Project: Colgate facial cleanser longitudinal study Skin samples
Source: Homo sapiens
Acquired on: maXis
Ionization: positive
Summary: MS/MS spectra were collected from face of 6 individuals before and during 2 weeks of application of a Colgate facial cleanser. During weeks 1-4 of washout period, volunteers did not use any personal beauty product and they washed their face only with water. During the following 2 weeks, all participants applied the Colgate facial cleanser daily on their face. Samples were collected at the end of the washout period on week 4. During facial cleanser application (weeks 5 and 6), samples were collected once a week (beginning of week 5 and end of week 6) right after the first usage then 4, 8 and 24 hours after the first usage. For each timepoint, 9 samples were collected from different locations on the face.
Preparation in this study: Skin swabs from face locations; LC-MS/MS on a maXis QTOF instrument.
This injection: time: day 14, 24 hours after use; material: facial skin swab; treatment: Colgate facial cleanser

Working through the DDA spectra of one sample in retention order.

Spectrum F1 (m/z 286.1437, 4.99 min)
(106.0778, 2.6)
(133.0703, 2.1)
(135.0454, 6.0)
(144.0514, 2.2)
(169.0832, 2.4)
(171.0417, 2.4)
(172.0495, 2.5)
(173.0622, 5.4)
(185.0964, 2.4) C13H13O+ (loss of C4H7NO2)
(201.0551, 44.6) C12H9O3+ (loss of C5H11N)
(202.0765, 2.5)
(218.1158, 2.4) C13H16NO2+ (loss of C4H4O)
(240.2309, 30.7)
(241.2323, 3.7)
(249.1795, 2.1)
(266.2125, 2.1)
(284.2426, 2.3)
(286.1433, 100.0) C17H20NO3+ (precursor)
ID: Ion formula C17H20NO3+; adduct and structure open. Confidence 1.00.

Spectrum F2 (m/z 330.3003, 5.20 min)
(93.0715, 13.2)
(95.0897, 9.3)
(123.1178, 18.0) C9H15+
(139.1100, 11.9)
(183.0965, 8.7)
(262.2489, 22.8)
(264.2688, 18.5) C18H34N+ (loss of CH6O3)
(265.1806, 10.8)
(265.2400, 10.3)
(265.2702, 20.7)
(276.2599, 12.4)
(292.2565, 16.9)
(293.2639, 10.9)
(294.2788, 100.0) C19H36NO+ (loss of 2 H2O)
(295.2841, 26.8)
(311.1989, 20.5)
(312.2890, 25.5) C19H38NO2+ (loss of H2O)
(313.2380, 7.9)
ID: Ion formula C19H40NO3+; adduct and structure open. Confidence 0.96.

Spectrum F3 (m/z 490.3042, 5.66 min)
(89.0571, 3.1)
(133.0878, 4.1)
(134.0914, 3.4)
(177.1106, 5.2) C8H17O4+
(239.1482, 14.3) C10H23O6+
(393.3193, 100.0) C21H45O6+ (loss of H3NO3S)
(394.3254, 19.5)
(395.3339, 4.6)
(410.3476, 65.4)
(411.3506, 12.3)
(437.1778, 3.7)
ID: Ion C21H48NO9S+, likely [M+NH4]+ of C21H44O9S; structure open. Confidence 0.93.
Chance of each structure for C21H44O9S [M+NH4]+: CCCCCCCCCCCOCCOCCOCCOCCOCCOS(=O)(=O)O (in silico) (17%); not listed (83%)

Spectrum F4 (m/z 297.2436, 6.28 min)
(95.0836, 8.6)
(109.1008, 8.3) C8H13+ (loss of C10H20O3)
(123.1168, 10.0) C9H15+ (loss of C9H18O3)
(153.1277, 6.7) C10H17O+ (loss of C8H16O2)
(161.1293, 7.3)
(163.1501, 14.2)
(181.1649, 6.7)
(223.1740, 5.2)
(243.2105, 8.2) C18H27+ (loss of 3 H2O)
(245.2278, 10.8)
(251.2025, 5.7)
(261.2188, 13.5) C18H29O+ (loss of 2 H2O)
(262.2341, 5.2)
(263.2336, 14.7)
(279.2325, 100.0) C18H31O2+ (loss of H2O)
(280.2332, 12.7)
(281.2402, 10.1)
(295.1952, 5.6)
ID: Ion formula C18H33O3+; adduct and structure open. Confidence 0.98.

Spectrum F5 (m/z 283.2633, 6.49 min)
(85.0998, 16.7) C6H13+ (loss of C12H22O2)
(121.1047, 11.1)
(125.0971, 9.5) C8H13O+ (loss of C10H22O)
(135.1179, 10.2) C10H15+ (loss of C8H20O2)
(139.1108, 14.2) C9H15O+ (loss of C9H20O)
(163.1485, 10.9)
(167.1411, 14.7)
(171.1355, 15.4)
(177.1667, 13.8)
(181.1608, 11.6)
(191.1802, 11.2)
(195.1757, 10.2) C13H23O+ (loss of C5H12O)
(199.1698, 13.6) C12H23O2+ (loss of C6H12)
(227.2001, 12.3) C14H27O2+ (loss of C4H8)
(247.2413, 36.7) C18H31+ (loss of 2 H2O)
(248.2446, 14.7)
(265.2525, 100.0) C18H33O+ (loss of H2O)
(283.2617, 38.0) C18H35O2+ (precursor)
ID: Ion formula C18H35O2+; adduct and structure open. Confidence 1.00.

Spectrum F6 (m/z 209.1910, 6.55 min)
(93.0614, 2.5)
(95.0823, 5.2)
(107.0876, 2.5)
(109.0980, 2.3)
(111.0913, 1.8)
(121.1010, 6.2) C9H13+ (loss of C5H12O)
(123.1127, 3.2)
(125.1332, 5.7) C9H17+ (loss of C5H8O)
(135.1165, 4.0) C10H15+ (loss of C4H10O)
(136.1215, 4.0)
(145.0983, 2.0)
(149.1281, 2.5)
(153.1246, 2.2)
(167.1465, 4.0)
(191.1799, 28.4) C14H23+ (loss of H2O)
(192.1883, 5.8)
(193.8019, 1.5)
(209.1898, 100.0) C14H25O+ (precursor)
ID: Ion formula C14H25O+; adduct and structure open. Confidence 0.92.

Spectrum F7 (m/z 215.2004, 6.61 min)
(89.0591, 9.3)
(95.0856, 8.5) C7H11+ (loss of C6H16O2)
(97.1011, 9.3) C7H13+ (loss of C6H14O2)
(117.0864, 7.4)
(118.0812, 2.3)
(179.1801, 9.6) C13H23+ (loss of 2 H2O)
(205.0672, 2.3)
(215.1990, 100.0) C13H27O2+ (precursor)
ID: Ion C13H27O2+, likely [M+H]+ of C13H26O2; structure open. Confidence 0.96.
Chance of each structure for C13H26O2 [M+H]+: Undecyl acetate, CCCCCCCCCCCOC(C)=O (43%); Tridecanoic acid, CCCCCCCCCCCCC(=O)O (4%); Methyl laurate, CCCCCCCCCCCC(=O)OC (4%); not listed (49%)

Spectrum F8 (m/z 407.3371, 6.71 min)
(89.0593, 19.7)
(111.1169, 2.7) C8H15+
(133.0865, 33.3)
(151.0966, 2.7) C6H15O4+
(169.1945, 5.1) C12H25+
(177.1113, 11.5)
(213.2190, 2.1)
(239.1491, 66.1) C10H23O6+ (loss of C12H24)
(240.1512, 4.8)
(257.2514, 4.7)
(301.2781, 3.9)
(391.3299, 2.0)
(407.3364, 100.0) C22H47O6+ (precursor)
ID: [M+H]+ of C22H46O6. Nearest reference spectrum Laureth-5, CCCCCCCCCCCCOCCOCCOCCOCCOCCO; the fit is partial, so an isomer is as likely. The spectrum does not place double bonds or branches.

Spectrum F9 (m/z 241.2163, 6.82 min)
(95.0838, 10.7)
(111.0809, 7.9) C7H11O+ (loss of C8H18O)
(115.0745, 12.1) C6H11O2+ (loss of C9H18)
(121.1004, 8.2) C9H13+ (loss of C6H16O2)
(123.1181, 8.7)
(125.0982, 8.8)
(135.1171, 10.8)
(139.1109, 12.0) C9H15O+ (loss of C6H14O)
(149.1337, 7.8)
(153.1292, 13.3)
(167.1420, 16.5) C11H19O+ (loss of C4H10O)
(171.1391, 11.5) C10H19O2+ (loss of C5H10)
(185.1544, 13.6) C11H21O2+ (loss of C4H8)
(205.1953, 69.6) C15H25+ (loss of 2 H2O)
(206.1974, 9.6)
(223.2066, 100.0) C15H27O+ (loss of H2O)
(224.2107, 15.6)
(241.2171, 68.2) C15H29O2+ (precursor)
ID: Ion C15H29O2+, likely [M+H]+ of C15H28O2; structure open. Confidence 0.94.

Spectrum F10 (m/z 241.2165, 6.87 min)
(97.1004, 8.3) C7H13+ (loss of C8H16O2)
(123.1158, 9.7) C9H15+ (loss of C6H14O2)
(125.0972, 8.7) C8H13O+ (loss of C7H16O)
(129.0909, 12.4) C7H13O2+ (loss of C8H16)
(135.1180, 11.1)
(139.1108, 12.4) C9H15O+ (loss of C6H14O)
(143.1074, 12.7) C8H15O2+ (loss of C7H14)
(149.1328, 14.3)
(153.1283, 11.1) C10H17O+ (loss of C5H12O)
(157.1230, 12.3) C9H17O2+ (loss of C6H12)
(167.1424, 13.1) C11H19O+ (loss of C4H10O)
(171.1366, 16.4) C10H19O2+ (loss of C5H10)
(181.1602, 8.3)
(185.1553, 14.1)
(205.1949, 72.9) C15H25+ (loss of 2 H2O)
(223.2057, 100.0) C15H27O+ (loss of H2O)
(224.2103, 20.2)
(241.2155, 59.2) C15H29O2+ (precursor)
ID: Ion C15H29O2+, likely [M+H]+ of C15H28O2; structure open. Confidence 0.94.

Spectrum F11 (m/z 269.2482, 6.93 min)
(97.1012, 11.5) C7H13+ (loss of C10H20O2)
(109.1021, 5.8) C8H13+ (loss of C9H20O2)
(135.1179, 13.4) C10H15+ (loss of C7H18O2)
(187.1659, 7.6)
(191.1852, 5.4)
(193.1990, 9.6)
(205.1873, 4.9)
(211.2067, 31.3) C14H27O+ (loss of C3H6O)
(219.2119, 14.1) C16H27+ (loss of CH6O2)
(223.2073, 9.8)
(229.2167, 100.0) C14H29O2+ (loss of C3H4)
(230.1849, 5.0)
(230.2202, 20.8)
(237.2222, 26.0) C16H29O+ (loss of CH4O)
(247.2304, 37.6)
(248.2264, 6.4)
(251.2287, 4.9)
(269.2463, 29.9) C17H33O2+ (precursor)
ID: Ion formula C17H33O2+; adduct and structure open. Confidence 0.99.

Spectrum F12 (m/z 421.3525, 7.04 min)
(89.0597, 12.8)
(133.0861, 32.3)
(151.0971, 4.6) C6H15O4+
(177.1102, 14.1)
(183.2133, 3.3)
(221.1408, 2.8)
(227.2349, 3.8) C15H31O+ (loss of C8H18O5)
(239.1494, 64.1) C10H23O6+ (loss of C13H26)
(240.1525, 7.2)
(271.2637, 7.3) C17H35O2+ (loss of C6H14O4)
(272.2653, 3.2)
(315.2977, 5.8)
(333.2920, 2.8)
(339.2881, 48.3) C21H39O3+ (loss of C2H10O3)
(340.2923, 15.3)
(341.2924, 3.2)
(419.2408, 3.3)
(421.3538, 100.0) C23H49O6+ (precursor)
ID: Ion C23H49O6+, likely [M+H]+ of C23H48O6; structure open. Confidence 0.97.
Chance of each structure for C23H48O6 [M+H]+: 2-[2-[2-[2-(2-tridecoxyethoxy)ethoxy]ethoxy]ethoxy]ethanol, CCCCCCCCCCCCCOCCOCCOCCOCCOCCO (23%); CC(C)CCCCCCCCCCOCCOCCOCCOCCOCCO (8%); not listed (69%)

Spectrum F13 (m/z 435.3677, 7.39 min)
(89.0591, 11.6)
(107.0718, 1.9)
(127.1477, 1.9) C9H19+
(133.0851, 31.5)
(141.1617, 2.2)
(151.0940, 4.7)
(177.1117, 17.7)
(197.2251, 6.1) C14H29+
(221.1369, 3.8)
(239.1488, 58.4) C10H23O6+ (loss of C14H28)
(240.1518, 10.8)
(241.2564, 2.4)
(285.2756, 14.5)
(329.3054, 4.2)
(347.3109, 2.3)
(391.3439, 2.2)
(435.3665, 100.0) C24H51O6+ (precursor)
ID: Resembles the [M+H]+ spectrum of Laureth-5 (CCCCCCCCCCCCOCCOCCOCCOCCOCCO, m/z 407.3367); the precursor differs by +C2H4. Ion C24H51O6+, neutral C24H50O6. The formula is firmer than the structure.

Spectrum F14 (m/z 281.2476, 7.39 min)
(97.1010, 35.6) C7H13+ (loss of C11H20O2)
(111.1172, 19.8) C8H15+ (loss of C10H18O2)
(135.1149, 10.0)
(139.1491, 18.9) C10H19+ (loss of C8H14O2)
(147.1165, 18.5) C11H15+ (loss of C7H18O2)
(165.1265, 17.7) C11H17O+ (loss of C7H16O)
(168.1469, 12.5)
(169.1220, 10.6) C10H17O2+ (loss of C8H16)
(179.1823, 14.8)
(181.1586, 10.0) C12H21O+ (loss of C6H12O)
(193.1602, 11.2)
(198.1537, 12.0)
(207.1739, 12.0) C14H23O+ (loss of C4H10O)
(245.2294, 43.8)
(246.2296, 13.2)
(263.2374, 100.0) C18H31O+ (loss of H2O)
(264.2448, 20.0)
(281.2478, 45.5) C18H33O2+ (precursor)
ID: Ion formula C18H33O2+; adduct and structure open. Confidence 1.00.

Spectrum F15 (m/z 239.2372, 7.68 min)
(81.0677, 11.1)
(83.0865, 49.0) C6H11+ (loss of C10H20O)
(85.0988, 13.6)
(93.0729, 10.8)
(95.0858, 100.0) C7H11+ (loss of C9H20O)
(96.0897, 17.9)
(97.1010, 41.7) C7H13+ (loss of C9H18O)
(109.1016, 56.5) C8H13+ (loss of C8H18O)
(111.1159, 16.1) C8H15+ (loss of C8H16O)
(113.1292, 12.6)
(123.1178, 34.9) C9H15+ (loss of C7H16O)
(125.1334, 13.6) C9H17+ (loss of C7H14O)
(137.1333, 19.2) C10H17+ (loss of C6H14O)
(139.1466, 7.8) C10H19+ (loss of C6H12O)
(151.1472, 7.4) C11H19+ (loss of C5H12O)
(221.2213, 12.2)
(222.2338, 7.2)
(239.2361, 41.2) C16H31O+ (precursor)
ID: Ion formula C16H31O+; adduct and structure open. Confidence 0.99.

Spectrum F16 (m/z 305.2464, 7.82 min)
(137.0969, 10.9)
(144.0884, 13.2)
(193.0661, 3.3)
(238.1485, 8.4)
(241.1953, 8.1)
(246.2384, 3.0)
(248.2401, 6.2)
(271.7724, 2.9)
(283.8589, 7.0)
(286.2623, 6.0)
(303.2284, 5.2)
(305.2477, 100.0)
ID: No confident match or formula.

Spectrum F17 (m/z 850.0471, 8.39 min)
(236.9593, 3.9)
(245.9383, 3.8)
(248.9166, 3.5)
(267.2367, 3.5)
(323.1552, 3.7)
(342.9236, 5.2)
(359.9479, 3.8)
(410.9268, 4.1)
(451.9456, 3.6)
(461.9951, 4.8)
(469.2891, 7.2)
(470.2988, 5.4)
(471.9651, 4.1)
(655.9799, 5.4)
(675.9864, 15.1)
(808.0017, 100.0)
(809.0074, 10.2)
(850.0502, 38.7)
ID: Not annotated.

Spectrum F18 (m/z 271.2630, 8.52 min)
(89.0597, 13.0)
(97.0672, 4.6)
(101.0593, 6.8) C5H9O2+ (loss of C12H26)
(103.0802, 5.8)
(111.1245, 5.9)
(131.0844, 6.6)
(133.1078, 4.7)
(147.1186, 6.5)
(153.1295, 4.2)
(173.1514, 8.1)
(179.1844, 5.8)
(229.1211, 3.9)
(229.2134, 9.9)
(231.1491, 4.3)
(243.2324, 87.2) C15H31O2+ (loss of C2H4)
(244.2345, 4.6)
(261.2416, 12.0)
(271.2634, 100.0) C17H35O2+ (precursor)
ID: Ion C17H35O2+, likely [M+H]+ of C17H34O2; structure open. Confidence 0.98.
Chance of each structure for C17H34O2 [M+H]+: Ethyl pentadecanoate, CCCCCCCCCCCCCCC(=O)OCC (46%); not listed (54%)

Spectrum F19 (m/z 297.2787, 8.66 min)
(85.1023, 7.4) C6H13+
(95.0850, 7.9) C7H11+
(97.1012, 14.4) C7H13+
(111.1170, 11.7) C8H15+ (loss of C11H22O2)
(121.1025, 6.7)
(139.1476, 10.5) C10H19+ (loss of C9H18O2)
(143.1080, 5.9)
(149.1344, 10.8)
(163.1487, 6.7) C12H19+ (loss of C7H18O2)
(165.1626, 4.9) C12H21+ (loss of C7H16O2)
(233.2285, 36.2)
(247.2403, 13.2) C18H31+ (loss of CH6O2)
(251.2375, 46.1) C17H31O+ (loss of C2H6O)
(252.2409, 5.4)
(255.2298, 6.4) C16H31O2+ (loss of C3H6)
(265.2508, 27.1) C18H33O+ (loss of CH4O)
(266.2544, 6.1)
(297.2792, 100.0) C19H37O2+ (precursor)
ID: Ion formula C19H37O2+; adduct and structure open. Class: Fatty Acyls. Confidence 0.99.

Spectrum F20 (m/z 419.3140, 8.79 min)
(85.1009, 35.2) C6H13+
(97.0976, 28.1)
(127.0744, 23.8) C7H11O2+
(127.1475, 75.8) C9H19+
(139.1557, 26.2)
(149.0237, 100.0) C8H5O3+
(167.0328, 36.7) C8H7O4+
(167.1007, 17.6)
(176.1534, 28.5)
(217.1929, 20.7)
(228.1335, 30.5)
(275.1613, 53.5)
(276.1645, 20.7)
(293.1752, 16.4) C17H25O4+ (loss of C9H18)
(294.1855, 14.1)
(299.1513, 22.3)
(361.2916, 17.2)
(380.9981, 15.6)
ID: Ion formula C26H43O4+; adduct and structure open. Class: Benzene and substituted derivatives. Confidence 0.98.
Chance of each structure for C26H42O4 [M+H]+: Diisononyl phthalate, CC(C)CCCCCCOC(=O)c1ccccc1C(=O)OCCCCCCC(C)C (21%); bis(4,5-dimethylheptyl) benzene-1,2-dicarboxylate, CCC(C)C(C)CCCOC(=O)c1ccccc1C(=O)OCCCC(C)C(C)CC (10%); Octyl decyl phthalate, CCCCCCCCCCOC(=O)c1ccccc1C(=O)OCCCCCCCC (4%); Bis(3,5,5-trimethylhexyl) phthalate, CC(CCOC(=O)c1ccccc1C(=O)OCCC(C)CC(C)(C)C)CC(C)(C)C (3%); not listed (62%)

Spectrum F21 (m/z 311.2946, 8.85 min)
(95.0825, 4.5)
(97.1001, 8.2) C7H13+
(109.1015, 7.0) C8H13+
(121.1018, 5.0) C9H13+ (loss of C11H26O2)
(123.1208, 5.1)
(125.1306, 4.6)
(129.0970, 5.5)
(149.1364, 8.1)
(163.1483, 6.6) C12H19+ (loss of C8H20O2)
(165.1636, 6.5) C12H21+ (loss of C8H18O2)
(181.1591, 5.3) C12H21O+ (loss of C8H18O)
(183.1736, 5.0) C12H23O+ (loss of C8H16O)
(195.1783, 5.3)
(247.2426, 53.5) C18H31+ (loss of C2H8O2)
(248.2468, 13.1)
(265.2522, 79.7) C18H33O+ (loss of C2H6O)
(266.2553, 11.7)
(311.2952, 100.0) C20H39O2+ (precursor)
ID: Ion C20H39O2+, likely [M+H]+ of C20H38O2; structure open. Confidence 0.94.

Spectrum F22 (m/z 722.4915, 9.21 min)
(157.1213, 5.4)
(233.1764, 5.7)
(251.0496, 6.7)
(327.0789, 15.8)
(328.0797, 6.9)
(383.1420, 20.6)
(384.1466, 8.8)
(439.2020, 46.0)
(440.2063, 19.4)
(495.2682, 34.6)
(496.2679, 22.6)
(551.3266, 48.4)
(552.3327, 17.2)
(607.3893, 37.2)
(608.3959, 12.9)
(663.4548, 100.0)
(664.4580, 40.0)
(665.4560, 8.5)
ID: Not annotated.

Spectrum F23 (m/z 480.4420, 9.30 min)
(226.2155, 100.0) C14H28NO+
(227.2223, 15.4)
(229.2386, 3.4)
(237.2306, 3.4)
(244.2264, 34.9) C14H30NO2+
(245.2265, 7.9) C18H29+
(254.2487, 4.2) C16H32NO+
(272.2538, 5.1)
(286.2791, 3.0)
(480.4351, 7.1) C30H58NO3+ (precursor)
ID: Ion formula C30H58NO3+; adduct and structure open. Confidence 0.98.

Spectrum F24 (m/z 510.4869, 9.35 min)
(87.0437, 5.2) C4H7O2+
(142.9393, 4.5)
(225.2247, 4.9)
(236.2347, 20.3)
(237.2466, 9.1)
(250.2471, 13.8)
(251.2557, 6.6)
(252.2709, 8.0)
(254.2437, 4.5)
(264.2684, 100.0) C18H34N+
(265.2741, 14.9)
(268.2676, 6.0)
(282.2816, 7.3)
(283.2766, 5.2)
(462.4907, 4.7)
(474.4626, 7.8) C32H60NO+ (loss of 2 H2O)
(492.4756, 70.2) C32H62NO2+ (loss of H2O)
(493.4840, 34.5)
ID: [M+H]+ of Cer 18:1;O2/14:0, C32H63NO3 (rule-based lipid annotation).

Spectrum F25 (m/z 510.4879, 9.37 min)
(111.1153, 3.2)
(147.1164, 5.3) C11H15+
(228.2344, 3.2)
(236.2373, 21.2) C16H30N+
(238.2521, 4.9) C16H32N+
(250.2548, 13.5)
(251.2540, 6.2)
(252.2701, 10.1) C17H34N+
(264.2689, 60.3) C18H34N+
(265.2752, 10.3)
(268.2657, 4.4)
(282.2794, 6.3) C18H36NO+
(474.4708, 7.1)
(492.4792, 100.0) C32H62NO2+ (loss of H2O)
(493.4819, 37.4)
(494.4847, 6.0)
ID: Lipid: Cer 32:1;O2 (C32H63NO3, [M+H]+). Sum composition; the individual chains are not resolved.

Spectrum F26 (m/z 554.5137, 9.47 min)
(161.0574, 9.0)
(215.1744, 8.6)
(252.2696, 34.2) C17H34N+
(264.2682, 100.0) C18H34N+
(278.2859, 10.0) C19H36N+
(282.2791, 22.2) C18H36NO+
(283.2859, 10.6)
(296.2931, 12.8) C19H38NO+
(300.2877, 12.1) C18H38NO2+
(347.9559, 9.0)
(518.4919, 15.3) C34H64NO2+ (loss of 2 H2O)
(519.5128, 9.1)
(520.4973, 7.6)
(536.5043, 97.5) C34H66NO3+ (loss of H2O)
(537.5133, 49.2)
(537.5643, 8.2)
(538.5166, 9.0)
(551.4891, 7.6)
ID: Ion C34H68NO4+, likely [M+H]+ of C34H67NO4; structure open. Confidence 0.93.

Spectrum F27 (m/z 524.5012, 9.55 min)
(149.1336, 9.7) C11H17+
(165.0758, 12.9)
(191.1789, 9.9) C14H23+
(250.2532, 16.5) C17H32N+
(252.2675, 19.2) C17H34N+
(253.2733, 18.7)
(264.2705, 81.6)
(265.2711, 26.5)
(278.2858, 39.7) C19H36N+
(279.2893, 23.9)
(282.2798, 27.2) C18H36NO+
(295.2775, 10.4)
(396.9592, 14.2)
(488.4787, 15.7) C33H62NO+ (loss of 2 H2O)
(489.4647, 10.5) C33H61O2+ (loss of H2O + NH3)
(489.4856, 11.5)
(506.4916, 100.0) C33H64NO2+ (loss of H2O)
(507.4968, 51.4)
ID: ceramide; Cer 33:1;O2; C33H65NO3; [M+H]+. Only the total of carbons and double bonds is known.
